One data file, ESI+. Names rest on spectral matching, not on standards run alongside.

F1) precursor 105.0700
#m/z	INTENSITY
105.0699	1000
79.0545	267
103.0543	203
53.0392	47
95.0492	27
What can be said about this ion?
Ion formula C8H9+; adduct and structure open. May be an in-source fragment. (p = 1.00). RT = 0.7 min.
Peak formulas, by exact mass: 53.0392: C4H5+ (C4H4 lost); 79.0545: C6H7+ (C2H2 lost); 105.0699: C8H9+ precursor

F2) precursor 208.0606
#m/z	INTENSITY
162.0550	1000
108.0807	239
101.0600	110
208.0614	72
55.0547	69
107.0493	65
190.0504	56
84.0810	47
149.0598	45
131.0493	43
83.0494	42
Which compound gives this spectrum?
Ion C10H10NO4+, likely [M+H]+ of C10H9NO4; structure open. (p = 0.92). RT = 0.6 min.
Peak formulas, by exact mass: 55.0547: C4H7+; 83.0494: C5H7O+; 107.0493: C7H7O+; 108.0807: C7H10N+ (C3O4 lost); 131.0493: C9H7O+ (CH3NO3 lost); 149.0598: C9H9O2+ (CHNO2 lost); 162.0550: C9H8NO2+ (CH2O2 lost); 190.0504: C10H8NO3+ (H2O lost); 208.0614: C10H10NO4+ precursor

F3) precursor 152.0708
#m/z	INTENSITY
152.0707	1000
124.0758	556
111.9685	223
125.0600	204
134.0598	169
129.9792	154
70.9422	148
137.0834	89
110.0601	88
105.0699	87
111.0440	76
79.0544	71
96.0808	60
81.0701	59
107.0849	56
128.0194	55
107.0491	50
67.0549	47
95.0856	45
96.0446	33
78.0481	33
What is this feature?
Ion formula C8H10NO2+; adduct and structure open. (p = 1.00). RT = 0.9 min.
Peak formulas, by exact mass: 67.0549: C5H7+ (C3H3NO2 lost); 79.0544: C6H7+ (C2H3NO2 lost); 81.0701: C6H9+ (C2HNO2 lost); 96.0446: C5H6NO+ (C3H4O lost); 96.0808: C6H10N+ (C2O2 lost); 107.0491: C7H7O+ (CH3NO lost); 110.0601: C6H8NO+ (C2H2O lost); 111.0440: C6H7O2+ (C2H3N lost); 124.0758: C7H10NO+ (CO lost); 125.0600: C7H9O2+ (HCN lost); 134.0598: C8H8NO+ (H2O lost); 152.0707: C8H10NO2+ precursor

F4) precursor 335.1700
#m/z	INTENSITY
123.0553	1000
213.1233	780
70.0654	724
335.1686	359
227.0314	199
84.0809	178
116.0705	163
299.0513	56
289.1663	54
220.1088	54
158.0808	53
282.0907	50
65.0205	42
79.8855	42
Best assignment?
Ion C16H23N4O4+, likely [M+H]+ of C16H22N4O4; structure open. Likely class: Carboxylic acids and derivatives. (p = 0.96). RT = 0.7 min.
Chance of each structure for C16H22N4O4 [M+H]+: O=C(O)C1CCCN1C(=O)C1CCCN1C(=O)CCc1cnc[nH]1 (in silico) 0.22; none of these 0.78
Peak formulas, by exact mass: 70.0654: C4H8N+; 84.0809: C5H10N+; 116.0705: C5H10NO2+; 123.0553: C6H7N2O+; 158.0808: C7H12NO3+; 213.1233: C10H17N2O3+; 220.1088: C11H14N3O2+; 289.1663: C15H21N4O2+ (CH2O2 lost); 335.1686: C16H23N4O4+ precursor

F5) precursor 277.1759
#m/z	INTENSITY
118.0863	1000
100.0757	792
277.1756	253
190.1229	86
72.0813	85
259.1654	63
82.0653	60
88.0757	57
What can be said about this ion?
Ion C12H25N2O5+, likely [M+H]+ of C12H24N2O5; structure open. Likely class: Carboxylic acids and derivatives. (p = 1.00). RT = 0.7 min.
Peak formulas, by exact mass: 72.0813: C4H10N+; 82.0653: C5H8N+; 88.0757: C4H10NO+; 100.0757: C5H10NO+; 118.0863: C5H12NO2+; 259.1654: C12H23N2O4+ (H2O lost); 277.1756: C12H25N2O5+ precursor

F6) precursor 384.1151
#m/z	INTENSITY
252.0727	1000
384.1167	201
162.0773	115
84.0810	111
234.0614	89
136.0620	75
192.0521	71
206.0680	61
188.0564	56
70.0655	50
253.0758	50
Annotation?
C14H17N5O8, seen as [M+H]+. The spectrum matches S-N6-succinyladenosine, O=C(O)CC(Nc1ncnc2c1ncn2C1OC(CO)C(O)C1O)C(=O)O (MSI level 2). Compound class: Nucleosides, nucleotides, and analogues / Purine nucleosides. RT = 0.6 min.
Peak formulas, by exact mass: 136.0620: C5H6N5+ protonated adenine; 162.0773: C7H8N5+; 188.0564: C8H6N5O+; 192.0521: C7H6N5O2+; 206.0680: C8H8N5O2+; 252.0727: C9H10N5O4+ from *n1cnc2c(NC(CC(=O)O)C(=O)O)ncnc21; 384.1167: C14H18N5O8+ precursor

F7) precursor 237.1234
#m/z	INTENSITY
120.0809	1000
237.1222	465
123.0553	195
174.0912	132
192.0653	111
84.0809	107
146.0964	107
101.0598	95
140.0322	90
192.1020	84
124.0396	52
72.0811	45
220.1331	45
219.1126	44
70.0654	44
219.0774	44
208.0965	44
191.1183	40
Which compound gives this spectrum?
Ion C12H17N2O3+, likely [M+H]+ of C12H16N2O3; structure open. (p = 0.82). RT = 0.6 min.
Peak formulas, by exact mass: 70.0654: C4H8N+; 72.0811: C4H10N+; 84.0809: C5H10N+; 101.0598: C5H9O2+; 120.0809: C8H10N+; 123.0553: C6H7N2O+; 124.0396: C6H6NO2+; 146.0964: C10H12N+ (C2H5NO3 lost); 174.0912: C11H12NO+ (CH5NO2 lost); 191.1183: C11H15N2O+ (CH2O2 lost); 192.0653: C10H10NO3+ (C2H7N lost); 192.1020: C11H14NO2+ (CH3NO lost); 208.0965: C11H14NO3+ (CH3N lost); 219.1126: C12H15N2O2+ (H2O lost); 237.1222: C12H17N2O3+ precursor

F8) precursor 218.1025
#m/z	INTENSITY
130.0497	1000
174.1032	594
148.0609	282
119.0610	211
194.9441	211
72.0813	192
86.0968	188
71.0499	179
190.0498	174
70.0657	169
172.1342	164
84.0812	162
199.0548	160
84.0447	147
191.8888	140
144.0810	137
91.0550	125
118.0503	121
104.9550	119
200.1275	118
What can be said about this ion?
Ion C9H16NO5+, likely [M+H]+ of C9H15NO5; structure open. Likely class: Carboxylic acids and derivatives. (p = 0.98). RT = 0.7 min.
Chance of each structure for C9H15NO5 [M+H]+: 2-(butanoylamino)pentanedioic acid, CCCC(=O)NC(CCC(=O)O)C(=O)O 0.29; none of these 0.71
Peak formulas, by exact mass: 70.0657: C4H8N+; 71.0499: C4H7O+; 72.0813: C4H10N+; 84.0447: C4H6NO+; 84.0812: C5H10N+; 86.0968: C5H12N+; 91.0550: C7H7+; 118.0503: C4H8NO3+; 130.0497: C5H8NO3+ (C4H8O2 lost); 148.0609: C5H10NO4+ (C4H6O lost)

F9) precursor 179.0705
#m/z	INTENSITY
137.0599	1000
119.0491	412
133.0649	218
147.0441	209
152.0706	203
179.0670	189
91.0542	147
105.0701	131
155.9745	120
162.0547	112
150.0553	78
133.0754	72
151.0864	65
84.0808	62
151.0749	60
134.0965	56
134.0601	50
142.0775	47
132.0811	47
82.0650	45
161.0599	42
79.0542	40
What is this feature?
Ion formula C10H11O3+; adduct and structure open. (p = 1.00). RT = 0.6 min.
Chance of each structure for C10H12O4 [M+H-H2O]+: 4Hydroxy3MEthoxyPhenylPropionic acid, COc1cc(CCC(=O)O)ccc1O 0.30; COc1ccc(CCC(=O)O)cc1O 0.04; none of these 0.66
Peak formulas, by exact mass: 79.0542: C6H7+; 91.0542: C7H7+ (C3H4O3 lost); 105.0701: C8H9+ (C2H2O3 lost); 119.0491: C8H7O+ (C2H4O2 lost); 133.0649: C9H9O+ (CH2O2 lost); 137.0599: C8H9O2+ (C2H2O lost); 147.0441: C9H7O2+ (CH4O lost); 151.0749: C9H11O2+ (CO lost); 161.0599: C10H9O2+ (H2O lost)

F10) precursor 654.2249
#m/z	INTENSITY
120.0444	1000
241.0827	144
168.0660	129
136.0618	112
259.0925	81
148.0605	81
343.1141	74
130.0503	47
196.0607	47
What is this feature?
Ion C27H36N5O14+, likely [M+H]+ of C27H35N5O14; structure open. Likely class: Carboxylic acids and derivatives. (p = 0.93). RT = 0.6 min.
Chance of each structure for C27H35N5O14 [M+H]+: Nc1ccc(C(=O)NC(CCC(=O)NC(CCC(=O)NC(CCC(=O)NC(CCC(=O)O)C(=O)O)C(=O)O)C(=O)O)C(=O)O)cc1 (in silico) 0.22; none of these 0.78
Peak formulas, by exact mass: 120.0444: C7H6NO+; 130.0503: C5H8NO3+; 136.0618: C5H6N5+; 148.0605: C5H10NO4+; 168.0660: C8H10NO3+; 196.0607: C9H10NO4+; 241.0827: C10H13N2O5+; 259.0925: C10H15N2O6+; 343.1141: C14H19N2O8+

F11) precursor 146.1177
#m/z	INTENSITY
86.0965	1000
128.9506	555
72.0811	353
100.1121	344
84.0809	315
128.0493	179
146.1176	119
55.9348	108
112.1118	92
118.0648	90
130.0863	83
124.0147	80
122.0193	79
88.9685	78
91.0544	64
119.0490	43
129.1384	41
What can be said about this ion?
Ion formula C7H16NO2+; adduct and structure open. (p = 1.00). RT = 0.8 min.
Peak formulas, by exact mass: 72.0811: C4H10N+ (C3H6O2 lost); 84.0809: C5H10N+ (C2H6O2 lost); 86.0965: C5H12N+ (C2H4O2 lost); 100.1121: C6H14N+ (CH2O2 lost); 130.0863: C6H12NO2+ (CH4 lost); 146.1176: C7H16NO2+ precursor

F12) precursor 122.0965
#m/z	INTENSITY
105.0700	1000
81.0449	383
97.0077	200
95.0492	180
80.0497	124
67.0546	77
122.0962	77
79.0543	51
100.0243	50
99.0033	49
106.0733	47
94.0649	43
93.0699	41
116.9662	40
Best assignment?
Ion formula C8H12N+; adduct and structure open. Likely class: Benzene and substituted derivatives. (p = 1.00). RT = 0.7 min.
Chance of each structure for C8H11N [M+H]+: 2,6-Xylidine, Cc1cccc(C)c1N 0.12; none of these 0.88
Peak formulas, by exact mass: 67.0546: C5H7+ (C3H5N lost); 79.0543: C6H7+ (C2H5N lost); 80.0497: C5H6N+ (C3H6 lost); 93.0699: C7H9+ (CH3N lost); 94.0649: C6H8N+ (C2H4 lost); 105.0700: C8H9+ (NH3 lost); 122.0962: C8H12N+ precursor

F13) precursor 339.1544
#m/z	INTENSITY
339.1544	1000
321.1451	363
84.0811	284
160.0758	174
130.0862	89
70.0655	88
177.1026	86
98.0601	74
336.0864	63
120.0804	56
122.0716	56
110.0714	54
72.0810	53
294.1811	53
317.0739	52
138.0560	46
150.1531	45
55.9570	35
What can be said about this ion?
Ion C16H23N2O6+, likely [M+H]+ of C16H22N2O6; structure open. (p = 0.78). RT = 0.6 min.
Peak formulas, by exact mass: 70.0655: C4H8N+; 72.0810: C4H10N+; 84.0811: C5H10N+; 98.0601: C5H8NO+; 120.0804: C8H10N+; 130.0862: C6H12NO2+; 160.0758: C10H10NO+; 177.1026: C10H13N2O+; 321.1451: C16H21N2O5+ (H2O lost); 339.1544: C16H23N2O6+ precursor

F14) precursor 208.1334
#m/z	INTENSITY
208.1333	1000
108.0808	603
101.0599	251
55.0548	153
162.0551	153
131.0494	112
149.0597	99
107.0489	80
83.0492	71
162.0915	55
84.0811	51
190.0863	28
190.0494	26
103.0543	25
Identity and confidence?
Ion formula C12H18NO2+; adduct and structure open. (p = 1.00). RT = 0.6 min.
Peak formulas, by exact mass: 55.0548: C4H7+; 83.0492: C5H7O+; 84.0811: C5H10N+; 101.0599: C5H9O2+; 103.0543: C8H7+; 107.0489: C7H7O+; 108.0808: C7H10N+; 131.0494: C9H7O+ (C3H11NO lost); 149.0597: C9H9O2+ (C3H9N lost); 162.0915: C10H12NO+ (C2H6O lost); 208.1333: C12H18NO2+ precursor

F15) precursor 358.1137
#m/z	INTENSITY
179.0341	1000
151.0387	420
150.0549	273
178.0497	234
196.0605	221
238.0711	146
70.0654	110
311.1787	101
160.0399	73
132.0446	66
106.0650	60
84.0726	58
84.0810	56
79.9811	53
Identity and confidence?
Ion formula C15H20NO9+; adduct and structure open. Likely class: Carboxylic acids and derivatives. (p = 1.00). RT = 0.9 min.
Peak formulas, by exact mass: 70.0654: C4H8N+; 84.0810: C5H10N+; 106.0650: C7H8N+; 132.0446: C8H6NO+; 150.0549: C8H8NO2+; 151.0387: C8H7O3+; 160.0399: C9H6NO2+; 178.0497: C9H8NO3+; 179.0341: C9H7O4+; 196.0605: C9H10NO4+; 238.0711: C11H12NO5+

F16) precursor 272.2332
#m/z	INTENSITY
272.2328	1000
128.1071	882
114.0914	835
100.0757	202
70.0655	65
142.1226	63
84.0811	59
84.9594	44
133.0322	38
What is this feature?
Ion formula C14H30N3O2+; adduct and structure open. (p = 0.98). RT = 0.9 min.
Peak formulas, by exact mass: 70.0655: C4H8N+; 84.0811: C5H10N+; 100.0757: C5H10NO+; 114.0914: C6H12NO+; 128.1071: C7H14NO+; 142.1226: C8H16NO+; 272.2328: C14H30N3O2+ precursor

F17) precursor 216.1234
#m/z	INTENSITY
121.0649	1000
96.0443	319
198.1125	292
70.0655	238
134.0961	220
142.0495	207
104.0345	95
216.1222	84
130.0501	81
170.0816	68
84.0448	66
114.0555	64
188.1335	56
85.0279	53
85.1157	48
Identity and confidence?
Ion C10H18NO4+, likely [M+H]+ of C10H17NO4; structure open. (p = 0.81). RT = 0.8 min.
Peak formulas, by exact mass: 70.0655: C4H8N+; 84.0448: C4H6NO+; 85.0279: C4H5O2+; 96.0443: C5H6NO+; 104.0345: C3H6NO3+; 114.0555: C5H8NO2+; 121.0649: C8H9O+ (C2H9NO3 lost); 130.0501: C5H8NO3+ (C5H10O lost); 134.0961: C9H12N+ (CH6O4 lost); 142.0495: C6H8NO3+ (C4H10O lost); 170.0816: C8H12NO3+ (C2H6O lost); 198.1125: C10H16NO3+ (H2O lost); 216.1222: C10H18NO4+ precursor

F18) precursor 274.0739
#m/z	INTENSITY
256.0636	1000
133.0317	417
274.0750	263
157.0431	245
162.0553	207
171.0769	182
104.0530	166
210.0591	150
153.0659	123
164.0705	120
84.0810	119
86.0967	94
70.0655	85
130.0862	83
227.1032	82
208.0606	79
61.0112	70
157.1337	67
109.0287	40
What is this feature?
Ion C11H16NO5S+, likely [M+H]+ of C11H15NO5S; structure open. Likely class: Carboxylic acids and derivatives. (p = 0.94). RT = 0.6 min.
Chance of each structure for C11H15NO5S [M+H]+: CSCCC(NC(=O)c1ccc(CO)o1)C(=O)O (in silico) 0.16; none of these 0.84
Peak formulas, by exact mass: 61.0112: C2H5S+; 70.0655: C4H8N+; 84.0810: C5H10N+; 86.0967: C5H12N+; 104.0530: C4H10NS+; 109.0287: C6H5O2+; 130.0862: C6H12NO2+; 133.0317: C5H9O2S+; 162.0553: C9H8NO2+; 164.0705: C9H10NO2+; 208.0606: C10H10NO4+ (CH6OS lost); 210.0591: C10H12NO2S+ (CH2O2 + H2O lost); 256.0636: C11H14NO4S+ (H2O lost); 274.0750: C11H16NO5S+ precursor

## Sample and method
Organism: Mus musculus
Acquired on: Q Exactive
Preparation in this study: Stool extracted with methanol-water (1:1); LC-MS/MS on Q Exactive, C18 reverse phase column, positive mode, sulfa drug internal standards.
Run details: time: surgery; sleep: ad libitum; material: stool; treatment: BBS (control); method: C18 reverse phase, positive mode, Q Exactive; latitude and longitude as deposited: 42.06 N, 87.67 W; extract: methanol-water (1:1); strain: C57BL/6N
Data set: ONR Primary - Stool
